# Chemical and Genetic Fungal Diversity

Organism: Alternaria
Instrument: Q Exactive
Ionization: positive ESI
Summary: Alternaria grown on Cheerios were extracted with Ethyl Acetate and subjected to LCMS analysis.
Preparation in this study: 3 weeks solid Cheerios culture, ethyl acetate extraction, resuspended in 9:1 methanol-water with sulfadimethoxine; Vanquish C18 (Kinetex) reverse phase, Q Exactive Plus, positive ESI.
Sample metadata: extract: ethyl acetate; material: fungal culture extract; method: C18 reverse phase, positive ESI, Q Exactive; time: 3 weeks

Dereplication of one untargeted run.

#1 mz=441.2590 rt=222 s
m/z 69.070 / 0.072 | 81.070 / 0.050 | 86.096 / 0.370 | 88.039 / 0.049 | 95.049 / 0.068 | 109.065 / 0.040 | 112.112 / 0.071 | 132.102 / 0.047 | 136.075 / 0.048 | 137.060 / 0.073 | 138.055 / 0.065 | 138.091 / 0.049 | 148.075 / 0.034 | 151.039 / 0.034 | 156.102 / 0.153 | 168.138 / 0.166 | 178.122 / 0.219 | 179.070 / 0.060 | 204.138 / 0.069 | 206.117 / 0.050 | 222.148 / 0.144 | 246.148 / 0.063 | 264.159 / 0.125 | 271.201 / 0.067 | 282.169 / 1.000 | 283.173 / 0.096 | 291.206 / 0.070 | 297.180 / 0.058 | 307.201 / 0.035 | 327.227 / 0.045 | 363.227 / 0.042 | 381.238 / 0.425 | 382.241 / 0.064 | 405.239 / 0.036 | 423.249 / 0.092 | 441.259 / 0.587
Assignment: Best formula C22H36N2O7 as [M+H]+; not identified further.
Fragment ions: 69.070 C5H9+ | 81.070 C6H9+ | 86.096 C5H12N+ | 88.039 C3H6NO2+ | 95.049 C6H7O+ | 112.112 C7H14N+ | 132.102 C6H14NO2+ | 136.075 C8H10NO+ | 137.060 C8H9O2+ | 138.055 C7H8NO2+ | 138.091 C8H12NO+ | 156.102 C8H14NO2+ | 168.138 C10H18NO+ | 178.122 C11H16NO+ | 179.070 C10H11O3+ | 204.138 C13H18NO+ | 206.117 C12H16NO2+ | 222.148 C13H20NO2+ | 246.148 C15H20NO2+ | 264.159 C15H22NO3+ | 271.201 C14H27N2O3+ | 282.169 C15H24NO4+ | 291.206 C17H27N2O2+ | 297.180 C15H25N2O4+ | 327.227 C17H31N2O4+ | 363.227 C20H31N2O4+ | 381.238 C20H33N2O5+ | 423.249 C22H35N2O6+ | 441.259 C22H37N2O7+ precursor

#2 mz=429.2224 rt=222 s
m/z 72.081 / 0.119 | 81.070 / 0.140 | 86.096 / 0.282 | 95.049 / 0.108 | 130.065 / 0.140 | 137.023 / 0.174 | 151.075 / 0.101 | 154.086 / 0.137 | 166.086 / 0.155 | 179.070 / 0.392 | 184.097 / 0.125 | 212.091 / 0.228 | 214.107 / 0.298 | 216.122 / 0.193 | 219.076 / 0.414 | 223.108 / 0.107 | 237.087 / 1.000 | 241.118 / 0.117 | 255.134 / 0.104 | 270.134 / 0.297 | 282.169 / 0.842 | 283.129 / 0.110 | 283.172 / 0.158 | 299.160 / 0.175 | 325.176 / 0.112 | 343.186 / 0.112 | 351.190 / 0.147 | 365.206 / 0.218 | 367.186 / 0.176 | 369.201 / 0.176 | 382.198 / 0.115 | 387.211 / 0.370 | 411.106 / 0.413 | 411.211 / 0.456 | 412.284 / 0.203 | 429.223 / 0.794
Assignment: Best ion formula, uncertain: C20H33N2O8+. Confidence 0.78.
Fragment ions: 72.081 C4H10N+ | 81.070 C6H9+ | 86.096 C5H12N+ | 95.049 C6H7O+ | 130.065 C9H8N+ | 137.023 C7H5O3+ | 151.075 C9H11O2+ | 154.086 C8H12NO2+ | 166.086 C9H12NO2+ | 179.070 C10H11O3+ | 184.097 C9H14NO3+ | 212.091 C10H14NO4+ | 214.107 C10H16NO4+ | 216.122 C10H18NO4+ | 219.076 C11H11N2O3+ | 223.108 C11H15N2O3+ | 237.087 C11H13N2O4+ | 241.118 C11H17N2O4+ | 255.134 C12H19N2O4+ | 270.134 C13H20NO5+ | 282.169 C15H24NO4+ | 283.129 C13H19N2O5+ | 299.160 C14H23N2O5+ | 325.176 C16H25N2O5+ | 343.186 C16H27N2O6+ | 351.190 C18H27N2O5+ | 365.206 C19H29N2O5+ | 367.186 C18H27N2O6+ | 369.201 C18H29N2O6+ | 387.211 C18H31N2O7+ | 411.211 C20H31N2O7+ | 429.223 C20H33N2O8+ precursor

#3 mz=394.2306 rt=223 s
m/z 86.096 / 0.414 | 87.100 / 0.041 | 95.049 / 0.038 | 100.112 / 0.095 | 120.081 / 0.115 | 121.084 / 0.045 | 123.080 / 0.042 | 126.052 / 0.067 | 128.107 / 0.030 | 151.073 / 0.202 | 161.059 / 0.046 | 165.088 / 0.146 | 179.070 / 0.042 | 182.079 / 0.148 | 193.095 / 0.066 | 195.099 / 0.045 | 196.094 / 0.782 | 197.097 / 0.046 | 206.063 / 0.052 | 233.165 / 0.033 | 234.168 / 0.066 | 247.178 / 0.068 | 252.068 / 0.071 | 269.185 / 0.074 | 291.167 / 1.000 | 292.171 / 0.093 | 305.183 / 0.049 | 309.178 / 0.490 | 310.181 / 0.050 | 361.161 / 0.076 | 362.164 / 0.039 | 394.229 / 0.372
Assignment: Ion C18H33N3NaO5+, likely [M+Na]+ of C18H33N3O5; structure open. Confidence 0.94.
Fragment ions: 86.096 C5H12N+ | 100.112 C6H14N+ | 120.081 C8H10N+ | 123.080 C8H11O+ | 126.052 C4H9NNaO2+ | 151.073 C7H12NaO2+ | 161.059 C10H9O2+ | 165.088 C8H14NaO2+ | 179.070 C10H11O3+ | 182.079 C7H13NNaO3+ | 193.095 C8H14N2NaO2+ | 195.099 C9H16NaO3+ | 196.094 C8H15NNaO3+ | 247.178 C13H24N2NaO+ | 269.185 C14H25N2O3+ | 291.167 C14H24N2NaO3+ | 305.183 C15H26N2NaO3+ | 309.178 C14H26N2NaO4+ | 394.229 C18H33N3NaO5+ precursor

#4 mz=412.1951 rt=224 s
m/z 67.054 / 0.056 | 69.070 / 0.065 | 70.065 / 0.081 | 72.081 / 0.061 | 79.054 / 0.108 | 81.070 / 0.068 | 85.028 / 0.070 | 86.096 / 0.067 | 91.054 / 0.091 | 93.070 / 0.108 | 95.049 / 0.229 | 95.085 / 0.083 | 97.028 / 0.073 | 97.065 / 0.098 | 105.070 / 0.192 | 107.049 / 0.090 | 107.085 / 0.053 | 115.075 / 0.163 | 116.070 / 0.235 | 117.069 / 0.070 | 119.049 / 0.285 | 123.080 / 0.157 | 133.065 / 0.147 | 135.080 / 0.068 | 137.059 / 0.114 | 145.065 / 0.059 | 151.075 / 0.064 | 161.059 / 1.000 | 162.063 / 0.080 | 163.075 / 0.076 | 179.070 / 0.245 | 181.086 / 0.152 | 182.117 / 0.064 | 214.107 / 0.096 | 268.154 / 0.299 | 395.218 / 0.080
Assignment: The ion is C20H30NO8+. Confidence 0.99.
Fragment ions: 67.054 C5H7+ | 69.070 C5H9+ | 79.054 C6H7+ | 81.070 C6H9+ | 85.028 C4H5O2+ | 91.054 C7H7+ | 93.070 C7H9+ | 95.049 C6H7O+ | 95.085 C7H11+ | 97.028 C5H5O2+ | 97.065 C6H9O+ | 105.070 C8H9+ | 107.049 C7H7O+ | 107.085 C8H11+ | 115.075 C6H11O2+ | 117.069 C9H9+ | 119.049 C8H7O+ | 123.080 C8H11O+ | 133.065 C9H9O+ | 135.080 C9H11O+ | 137.059 C8H9O2+ | 145.065 C10H9O+ | 151.075 C9H11O2+ | 161.059 C10H9O2+ | 163.075 C10H11O2+ | 179.070 C10H11O3+ | 181.086 C10H13O3+ | 182.117 C10H16NO2+ | 214.107 C10H16NO4+ | 268.154 C14H22NO4+

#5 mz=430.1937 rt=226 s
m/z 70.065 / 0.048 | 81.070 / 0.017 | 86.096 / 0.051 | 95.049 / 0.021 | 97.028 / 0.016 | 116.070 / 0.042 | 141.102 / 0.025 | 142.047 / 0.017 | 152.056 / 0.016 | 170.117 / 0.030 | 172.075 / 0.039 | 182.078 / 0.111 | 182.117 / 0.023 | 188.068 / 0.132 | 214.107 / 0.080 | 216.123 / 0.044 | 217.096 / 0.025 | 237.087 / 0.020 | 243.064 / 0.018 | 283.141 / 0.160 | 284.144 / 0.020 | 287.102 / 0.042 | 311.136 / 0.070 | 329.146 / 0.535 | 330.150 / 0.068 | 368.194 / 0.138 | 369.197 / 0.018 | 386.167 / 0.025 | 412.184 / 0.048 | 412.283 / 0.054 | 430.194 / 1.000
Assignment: Ion C20H29N3NaO6+, likely [M+Na]+ of C20H29N3O6; structure open. This ion alone may not settle the call. Confidence 0.92.
Fragment ions: 70.065 C4H8N+ | 86.096 C5H12N+ | 116.070 C5H10NO2+ | 141.102 C7H13N2O+ | 170.117 C9H16NO2+ | 172.075 C11H10NO+ | 182.078 C7H13NNaO3+ | 182.117 C10H16NO2+ | 188.068 C9H11NNaO2+ | 214.107 C10H16NO4+ | 216.123 C10H18NO4+ | 217.096 C12H13N2O2+ | 283.141 C15H20N2NaO2+ | 287.102 C15H15N2O4+ | 311.136 C16H20N2NaO3+ | 329.146 C16H22N2NaO4+ | 368.194 C19H27N3NaO3+ | 386.167 C18H25N3NaO5+ | 412.184 C20H27N3NaO5+ | 430.194 C20H29N3NaO6+ precursor

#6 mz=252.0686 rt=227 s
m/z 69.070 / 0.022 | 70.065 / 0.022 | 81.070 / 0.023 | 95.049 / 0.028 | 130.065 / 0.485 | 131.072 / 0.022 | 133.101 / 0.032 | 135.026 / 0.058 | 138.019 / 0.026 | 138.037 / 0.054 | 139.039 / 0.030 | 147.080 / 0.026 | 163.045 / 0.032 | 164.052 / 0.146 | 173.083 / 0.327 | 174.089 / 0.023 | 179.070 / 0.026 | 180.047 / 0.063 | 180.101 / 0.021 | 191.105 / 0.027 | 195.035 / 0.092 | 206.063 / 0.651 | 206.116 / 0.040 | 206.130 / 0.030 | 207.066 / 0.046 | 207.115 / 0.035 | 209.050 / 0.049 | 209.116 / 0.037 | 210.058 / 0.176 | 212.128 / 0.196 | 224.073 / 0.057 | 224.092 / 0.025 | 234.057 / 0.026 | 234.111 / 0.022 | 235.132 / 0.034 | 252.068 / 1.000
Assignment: The ion is C12H14NO3S+. Confidence 0.97.
Fragment ions: 95.049 C6H7O+ | 130.065 C9H8N+ | 133.101 C10H13+ | 135.026 C8H7S+ | 138.037 C7H8NS+ | 139.039 C7H7O3+ | 147.080 C10H11O+ | 164.052 C9H10NS+ | 173.083 C11H11NO+• | 179.070 C10H11O3+ | 180.047 C9H10NOS+ | 195.035 C9H9NO2S+• | 206.063 C11H12NOS+ | 210.058 C10H12NO2S+ | 224.073 C11H14NO2S+ | 252.068 C12H14NO3S+ precursor

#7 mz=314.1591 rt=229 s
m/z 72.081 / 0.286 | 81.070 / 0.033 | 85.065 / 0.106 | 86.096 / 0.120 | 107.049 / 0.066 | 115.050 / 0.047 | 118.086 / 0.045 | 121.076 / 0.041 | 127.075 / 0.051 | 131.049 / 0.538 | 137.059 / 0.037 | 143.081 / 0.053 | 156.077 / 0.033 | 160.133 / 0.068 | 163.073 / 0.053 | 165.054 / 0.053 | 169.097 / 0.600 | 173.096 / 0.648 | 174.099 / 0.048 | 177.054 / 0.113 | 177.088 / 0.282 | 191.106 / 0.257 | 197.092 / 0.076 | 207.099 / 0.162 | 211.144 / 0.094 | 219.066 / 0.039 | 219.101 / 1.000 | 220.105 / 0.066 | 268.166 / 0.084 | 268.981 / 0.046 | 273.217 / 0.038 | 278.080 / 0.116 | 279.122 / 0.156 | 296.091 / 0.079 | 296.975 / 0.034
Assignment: The ion is C15H24NO6+. Confidence 0.98.
Fragment ions: 85.065 C5H9O+ | 107.049 C7H7O+ | 127.075 C7H11O2+ | 131.049 C9H7O+ | 160.133 C8H18NO2+ | 165.054 C9H9O3+ | 173.096 C12H13O+ | 191.106 C12H15O2+ | 219.101 C13H15O3+ | 279.122 C15H19O5+

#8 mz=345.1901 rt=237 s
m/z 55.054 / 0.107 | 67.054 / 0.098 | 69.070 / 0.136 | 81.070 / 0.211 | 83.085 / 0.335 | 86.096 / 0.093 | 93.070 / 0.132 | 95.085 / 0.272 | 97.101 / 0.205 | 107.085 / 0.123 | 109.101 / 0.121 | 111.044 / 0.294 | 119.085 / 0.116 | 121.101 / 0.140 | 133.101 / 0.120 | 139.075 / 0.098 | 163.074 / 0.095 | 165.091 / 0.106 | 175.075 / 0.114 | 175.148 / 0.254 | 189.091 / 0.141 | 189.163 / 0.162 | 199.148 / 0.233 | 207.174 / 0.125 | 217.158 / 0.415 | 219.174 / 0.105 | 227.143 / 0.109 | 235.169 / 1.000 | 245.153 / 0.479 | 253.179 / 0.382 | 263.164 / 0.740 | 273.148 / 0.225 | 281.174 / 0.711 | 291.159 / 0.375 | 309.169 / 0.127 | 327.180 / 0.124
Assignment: The ion is C17H29O7+. Confidence 0.99.
Fragment ions: 55.054 C4H7+ | 67.054 C5H7+ | 69.070 C5H9+ | 81.070 C6H9+ | 83.085 C6H11+ | 93.070 C7H9+ | 95.085 C7H11+ | 97.101 C7H13+ | 107.085 C8H11+ | 109.101 C8H13+ | 111.044 C6H7O2+ | 119.085 C9H11+ | 121.101 C9H13+ | 133.101 C10H13+ | 139.075 C8H11O2+ | 163.074 C10H11O2+ | 165.091 C10H13O2+ | 175.075 C11H11O2+ | 175.148 C13H19+ | 189.091 C12H13O2+ | 189.163 C14H21+ | 199.148 C15H19+ | 207.174 C14H23O+ | 217.158 C15H21O+ | 219.174 C15H23O+ | 227.143 C16H19O+ | 235.169 C15H23O2+ | 245.153 C16H21O2+ | 253.179 C15H25O3+ | 263.164 C16H23O3+ | 273.148 C17H21O3+ | 281.174 C16H25O4+ | 291.159 C17H23O4+ | 309.169 C17H25O5+ | 327.180 C17H27O6+

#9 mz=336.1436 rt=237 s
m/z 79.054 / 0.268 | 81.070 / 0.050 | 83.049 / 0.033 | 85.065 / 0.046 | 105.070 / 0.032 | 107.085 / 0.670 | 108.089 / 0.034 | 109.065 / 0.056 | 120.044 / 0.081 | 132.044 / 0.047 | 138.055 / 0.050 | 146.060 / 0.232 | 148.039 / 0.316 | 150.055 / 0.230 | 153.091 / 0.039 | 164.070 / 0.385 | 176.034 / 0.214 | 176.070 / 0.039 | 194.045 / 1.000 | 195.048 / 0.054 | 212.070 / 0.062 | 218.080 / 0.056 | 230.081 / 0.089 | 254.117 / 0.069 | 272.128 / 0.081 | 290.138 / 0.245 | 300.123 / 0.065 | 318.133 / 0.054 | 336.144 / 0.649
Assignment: Ion C17H22NO6+, likely [M+H]+ of C17H21NO6; structure open. Class: Carboxylic acids and derivatives. Confidence 0.97.
Fragment ions: 79.054 C6H7+ | 81.070 C6H9+ | 85.065 C5H9O+ | 107.085 C8H11+ | 109.065 C7H9O+ | 120.044 C7H6NO+ | 132.044 C8H6NO+ | 138.055 C7H8NO2+ | 146.060 C9H8NO+ | 148.039 C8H6NO2+ | 150.055 C8H8NO2+ | 164.070 C9H10NO2+ | 176.034 C9H6NO3+ | 194.045 C9H8NO4+ | 218.080 C12H12NO3+ | 230.081 C13H12NO3+ | 254.117 C16H16NO2+ | 272.128 C16H18NO3+ | 290.138 C16H20NO4+ | 300.123 C17H18NO4+ | 318.133 C17H20NO5+ | 336.144 C17H22NO6+ precursor

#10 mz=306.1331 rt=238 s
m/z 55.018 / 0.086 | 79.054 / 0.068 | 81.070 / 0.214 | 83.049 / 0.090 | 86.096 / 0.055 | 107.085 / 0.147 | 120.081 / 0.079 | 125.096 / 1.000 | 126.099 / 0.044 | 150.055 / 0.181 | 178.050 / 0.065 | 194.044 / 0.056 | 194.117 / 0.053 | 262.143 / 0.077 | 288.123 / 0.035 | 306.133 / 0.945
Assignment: The ion is C16H20NO5+. Confidence 0.99.
Fragment ions: 55.018 C3H3O+ | 79.054 C6H7+ | 81.070 C6H9+ | 83.049 C5H7O+ | 86.096 C5H12N+ | 107.085 C8H11+ | 120.081 C8H10N+ | 125.096 C8H13O+ | 150.055 C8H8NO2+ | 178.050 C9H8NO3+ | 194.044 C9H8NO4+ | 194.117 C11H16NO2+ | 262.143 C15H20NO3+ | 306.133 C16H20NO5+ precursor

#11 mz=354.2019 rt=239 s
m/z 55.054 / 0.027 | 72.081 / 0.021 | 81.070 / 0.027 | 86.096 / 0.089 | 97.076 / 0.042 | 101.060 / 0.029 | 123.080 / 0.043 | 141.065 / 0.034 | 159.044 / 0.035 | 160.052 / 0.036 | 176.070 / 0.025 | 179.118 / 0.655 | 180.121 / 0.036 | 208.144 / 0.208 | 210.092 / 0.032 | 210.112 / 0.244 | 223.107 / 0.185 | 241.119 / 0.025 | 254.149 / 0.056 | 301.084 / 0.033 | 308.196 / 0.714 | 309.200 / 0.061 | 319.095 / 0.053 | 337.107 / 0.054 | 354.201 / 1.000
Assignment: C17H28N3O5+ fits the precursor and fragments; [M+H]+ of C17H27N3O5. Structure not assigned.
Fragment ions: 86.096 C5H12N+ | 97.076 C5H9N2+ | 101.060 C5H9O2+ | 123.080 C8H11O+ | 141.065 C6H9N2O2+ | 159.044 C10H7O2+ | 179.118 C10H15N2O+ | 208.144 C11H18N3O+ | 210.092 C14H12NO+ | 210.112 C11H16NO3+ | 223.107 C11H15N2O3+ | 254.149 C12H20N3O3+ | 308.196 C16H26N3O3+ | 354.201 C17H28N3O5+ precursor

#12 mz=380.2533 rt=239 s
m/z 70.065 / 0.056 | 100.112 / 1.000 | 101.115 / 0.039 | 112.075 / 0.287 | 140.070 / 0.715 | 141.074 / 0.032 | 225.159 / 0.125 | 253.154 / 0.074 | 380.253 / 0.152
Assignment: The ion is C20H34N3O4+. Confidence 0.98.
Fragment ions: 70.065 C4H8N+ | 100.112 C6H14N+ | 112.075 C6H10NO+ | 140.070 C7H10NO2+ | 225.159 C12H21N2O2+ | 253.154 C13H21N2O3+ | 380.253 C20H34N3O4+ precursor

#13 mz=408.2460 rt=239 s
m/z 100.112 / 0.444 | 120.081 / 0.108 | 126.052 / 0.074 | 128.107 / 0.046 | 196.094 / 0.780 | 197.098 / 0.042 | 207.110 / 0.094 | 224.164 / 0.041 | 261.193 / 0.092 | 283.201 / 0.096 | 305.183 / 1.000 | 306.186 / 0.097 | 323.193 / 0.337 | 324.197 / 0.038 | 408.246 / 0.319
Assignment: Ion C19H35N3NaO5+, likely [M+Na]+ of C19H35N3O5; structure open. Class: Carboxylic acids and derivatives. Confidence 0.93.
Fragment ions: 100.112 C6H14N+ | 120.081 C8H10N+ | 126.052 C4H9NNaO2+ | 128.107 C7H14NO+ | 196.094 C8H15NNaO3+ | 207.110 C9H16N2NaO2+ | 224.164 C13H22NO2+ | 261.193 C14H26N2NaO+ | 283.201 C15H27N2O3+ | 305.183 C15H26N2NaO3+ | 323.193 C15H28N2NaO4+ | 408.246 C19H35N3NaO5+ precursor

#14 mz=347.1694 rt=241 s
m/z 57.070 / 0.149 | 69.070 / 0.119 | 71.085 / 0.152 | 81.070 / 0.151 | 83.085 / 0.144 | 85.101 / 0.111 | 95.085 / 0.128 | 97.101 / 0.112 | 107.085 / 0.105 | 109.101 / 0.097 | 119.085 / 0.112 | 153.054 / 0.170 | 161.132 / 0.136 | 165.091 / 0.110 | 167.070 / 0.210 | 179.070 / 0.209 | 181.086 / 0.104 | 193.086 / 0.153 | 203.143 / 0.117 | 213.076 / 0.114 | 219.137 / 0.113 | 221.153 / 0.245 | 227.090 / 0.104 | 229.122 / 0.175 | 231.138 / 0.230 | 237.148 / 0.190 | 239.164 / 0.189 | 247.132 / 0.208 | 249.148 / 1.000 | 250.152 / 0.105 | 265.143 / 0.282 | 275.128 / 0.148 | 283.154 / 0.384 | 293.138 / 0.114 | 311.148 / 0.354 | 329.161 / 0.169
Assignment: The ion is C16H27O8+. Confidence 0.98.
Fragment ions: 57.070 C4H9+ | 69.070 C5H9+ | 71.085 C5H11+ | 81.070 C6H9+ | 83.085 C6H11+ | 85.101 C6H13+ | 95.085 C7H11+ | 97.101 C7H13+ | 107.085 C8H11+ | 109.101 C8H13+ | 119.085 C9H11+ | 153.054 C8H9O3+ | 161.132 C12H17+ | 165.091 C10H13O2+ | 167.070 C9H11O3+ | 179.070 C10H11O3+ | 181.086 C10H13O3+ | 203.143 C14H19O+ | 213.076 C10H13O5+ | 219.137 C14H19O2+ | 221.153 C14H21O2+ | 227.090 C11H15O5+ | 229.122 C15H17O2+ | 231.138 C15H19O2+ | 237.148 C14H21O3+ | 239.164 C14H23O3+ | 247.132 C15H19O3+ | 249.148 C15H21O3+ | 265.143 C15H21O4+ | 275.128 C16H19O4+ | 283.154 C15H23O5+ | 293.138 C16H21O5+ | 311.148 C16H23O6+

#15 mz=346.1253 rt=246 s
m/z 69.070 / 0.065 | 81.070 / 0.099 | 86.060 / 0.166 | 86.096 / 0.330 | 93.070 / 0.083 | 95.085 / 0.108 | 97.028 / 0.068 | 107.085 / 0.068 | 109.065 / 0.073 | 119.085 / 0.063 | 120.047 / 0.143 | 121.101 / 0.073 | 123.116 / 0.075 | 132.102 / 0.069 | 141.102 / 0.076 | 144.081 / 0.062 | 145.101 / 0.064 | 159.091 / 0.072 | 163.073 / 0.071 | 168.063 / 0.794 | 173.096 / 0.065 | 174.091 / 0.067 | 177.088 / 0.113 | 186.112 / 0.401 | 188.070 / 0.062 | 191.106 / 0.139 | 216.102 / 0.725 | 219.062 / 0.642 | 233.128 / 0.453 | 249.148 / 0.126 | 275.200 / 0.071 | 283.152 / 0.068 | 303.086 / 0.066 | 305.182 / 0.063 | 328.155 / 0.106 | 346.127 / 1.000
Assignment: Ion C16H21NNaO6+, likely [M+Na]+ of C16H21NO6; structure open. Confidence 0.97.
Fragment ions: 69.070 C5H9+ | 81.070 C6H9+ | 86.060 C4H8NO+ | 86.096 C5H12N+ | 93.070 C7H9+ | 95.085 C7H11+ | 97.028 C5H5O2+ | 107.085 C8H11+ | 109.065 C7H9O+ | 119.085 C9H11+ | 121.101 C9H13+ | 123.116 C9H15+ | 132.102 C6H14NO2+ | 144.081 C10H10N+ | 145.101 C11H13+ | 163.073 C8H12NaO2+ | 168.063 C6H11NNaO3+ | 173.096 C12H13O+ | 174.091 C11H12NO+ | 177.088 C9H14NaO2+ | 186.112 C9H16NO3+ | 188.070 C11H10NO2+ | 191.106 C12H15O2+ | 216.102 C13H14NO2+ | 219.062 C10H12NaO4+ | 249.148 C15H21O3+ | 346.127 C16H21NNaO6+ precursor

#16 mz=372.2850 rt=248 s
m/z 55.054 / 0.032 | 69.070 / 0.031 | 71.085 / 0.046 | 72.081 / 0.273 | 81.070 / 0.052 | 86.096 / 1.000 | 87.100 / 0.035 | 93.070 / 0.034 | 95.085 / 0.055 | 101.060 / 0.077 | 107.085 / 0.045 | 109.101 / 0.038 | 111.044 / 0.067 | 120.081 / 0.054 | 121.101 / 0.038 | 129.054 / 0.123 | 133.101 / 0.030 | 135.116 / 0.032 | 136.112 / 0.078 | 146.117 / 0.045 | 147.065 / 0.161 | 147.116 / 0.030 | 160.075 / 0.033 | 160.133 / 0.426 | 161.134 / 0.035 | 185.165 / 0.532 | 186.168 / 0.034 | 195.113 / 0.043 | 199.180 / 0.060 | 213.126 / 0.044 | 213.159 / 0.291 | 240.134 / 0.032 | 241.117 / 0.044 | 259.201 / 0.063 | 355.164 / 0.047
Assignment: Ion C19H38N3O4+, likely [M+H]+ of C19H37N3O4; structure open. Class: Polypeptides. Confidence 0.92.
Fragment ions: 71.085 C5H11+ | 72.081 C4H10N+ | 81.070 C6H9+ | 86.096 C5H12N+ | 95.085 C7H11+ | 101.060 C5H9O2+ | 107.085 C8H11+ | 111.044 C6H7O2+ | 120.081 C8H10N+ | 129.054 C6H9O3+ | 136.112 C9H14N+ | 146.117 C7H16NO2+ | 147.065 C6H11O4+ | 160.133 C8H18NO2+ | 185.165 C10H21N2O+ | 195.113 C10H15N2O2+ | 199.180 C11H23N2O+ | 213.159 C11H21N2O2+ | 259.201 C13H27N2O3+

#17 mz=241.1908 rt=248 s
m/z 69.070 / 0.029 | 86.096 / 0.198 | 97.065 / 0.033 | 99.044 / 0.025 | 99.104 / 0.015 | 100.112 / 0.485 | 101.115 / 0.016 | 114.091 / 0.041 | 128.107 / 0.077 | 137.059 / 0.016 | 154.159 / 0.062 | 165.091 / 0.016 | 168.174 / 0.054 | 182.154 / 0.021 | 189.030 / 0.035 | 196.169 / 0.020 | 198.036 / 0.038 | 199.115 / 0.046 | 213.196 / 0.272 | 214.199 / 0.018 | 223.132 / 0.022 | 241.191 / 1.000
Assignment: The ion is C13H25N2O2+. Class: Carboxylic acids and derivatives. Confidence 1.00.
Fragment ions: 69.070 C5H9+ | 86.096 C5H12N+ | 97.065 C6H9O+ | 99.044 C5H7O2+ | 100.112 C6H14N+ | 114.091 C6H12NO+ | 128.107 C7H14NO+ | 154.159 C10H20N+ | 168.174 C11H22N+ | 182.154 C11H20NO+ | 196.169 C12H22NO+ | 213.196 C12H25N2O+ | 241.191 C13H25N2O2+ precursor

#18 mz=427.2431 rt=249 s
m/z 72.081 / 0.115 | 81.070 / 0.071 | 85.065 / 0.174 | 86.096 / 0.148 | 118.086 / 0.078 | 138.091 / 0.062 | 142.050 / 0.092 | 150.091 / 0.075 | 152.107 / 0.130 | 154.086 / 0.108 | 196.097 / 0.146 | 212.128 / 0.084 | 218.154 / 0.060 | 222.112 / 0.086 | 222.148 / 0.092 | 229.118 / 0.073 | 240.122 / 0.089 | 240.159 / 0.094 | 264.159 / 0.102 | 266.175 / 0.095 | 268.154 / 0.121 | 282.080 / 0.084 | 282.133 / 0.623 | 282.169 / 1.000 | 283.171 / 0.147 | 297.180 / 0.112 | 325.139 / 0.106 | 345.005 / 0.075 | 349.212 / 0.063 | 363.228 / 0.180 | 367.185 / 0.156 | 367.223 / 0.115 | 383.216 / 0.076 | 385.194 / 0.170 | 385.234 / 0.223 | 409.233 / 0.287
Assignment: Ion C21H35N2O7+, likely [M+H]+ of C21H34N2O7; structure open. Class: Carboxylic acids and derivatives. Confidence 0.94.
Fragment ions: 72.081 C4H10N+ | 81.070 C6H9+ | 85.065 C5H9O+ | 86.096 C5H12N+ | 118.086 C5H12NO2+ | 138.091 C8H12NO+ | 142.050 C6H8NO3+ | 150.091 C9H12NO+ | 152.107 C9H14NO+ | 154.086 C8H12NO2+ | 196.097 C10H14NO3+ | 212.128 C11H18NO3+ | 218.154 C14H20NO+ | 222.112 C12H16NO3+ | 222.148 C13H20NO2+ | 229.118 C10H17N2O4+ | 240.122 C12H18NO4+ | 240.159 C13H22NO3+ | 264.159 C15H22NO3+ | 266.175 C15H24NO3+ | 268.154 C14H22NO4+ | 282.133 C14H20NO5+ | 282.169 C15H24NO4+ | 297.180 C15H25N2O4+ | 325.139 C15H21N2O6+ | 349.212 C19H29N2O4+ | 363.228 C20H31N2O4+ | 367.185 C18H27N2O6+ | 367.223 C19H31N2O5+ | 385.234 C19H33N2O6+ | 409.233 C21H33N2O6+
